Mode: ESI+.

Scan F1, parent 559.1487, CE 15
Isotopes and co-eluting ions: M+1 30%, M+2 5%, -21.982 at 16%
strong (>30%): 159.0280 [C5H4N4NaO+] 291.0703
medium (5-30%): 292.0738
weak (<5%): 160.0307
Annotation: Ion formula C20H24N8NaO10+; adduct and structure open. Likely class: Purine nucleosides. Observed at 1.5 min.

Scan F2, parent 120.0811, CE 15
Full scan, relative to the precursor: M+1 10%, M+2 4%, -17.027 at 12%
strong (>30%): 103.0544 [C8H7+]
medium (5-30%): 53.0396 [C4H5+] 77.0404 80.0499 [C5H6N+] 91.0543 [C7H7+] 103.0578 104.0568 118.0631 120.0790 120.0818 [C8H10N+ precursor]
Annotation: Ion formula C8H10N+; adduct and structure open. Possibly formed in the source. Observed at 1.9 min.

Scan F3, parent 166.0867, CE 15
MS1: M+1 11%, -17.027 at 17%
strong (>30%): 103.0545 [C8H7+] 120.0811 [C8H10N+ phenylalanine immonium]
medium (5-30%): 77.0388 [C6H5+ phenyl] 121.0844
weak (<5%): 91.0548 [C7H7+ benzyl/tropylium] 93.0697 [C7H9+ (piece *Cc1ccccc1)] 104.0576
Annotation: [M+H]+, C9H11NO2, c1cccc(CC(N)C(=O)O)c1, Phenylalanine [level 2]. Belongs to Organic acids and derivatives / Carboxylic acids and derivatives. Observed at 2.0 min.

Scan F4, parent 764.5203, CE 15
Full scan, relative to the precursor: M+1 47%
strong (>30%): 623.5016 624.5038
medium (5-30%): 625.5091
weak (<5%): 313.2744 [C19H37O3+] 764.5239 [C43H75NO8P+ precursor]
Annotation: Level 3: PE 38:6 | C43H74NO8P | [M+H]+. Observed at 6.6 min.

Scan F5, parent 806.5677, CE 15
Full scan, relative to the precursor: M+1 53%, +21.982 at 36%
strong (>30%): 184.0738 [C5H15NO4P+]
medium (5-30%): 86.0969 [C5H12N+] 124.9999 [C2H6O4P+] 185.0772 806.5670 [C46H81NO8P+ precursor]
Annotation: Fragments are those of a phosphatidylcholine. Mass fits PC 38:6, C46H80NO8P, as [M+H]+. Observed at 6.6 min.

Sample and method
Instrument: Waters SYNAPT G2-S
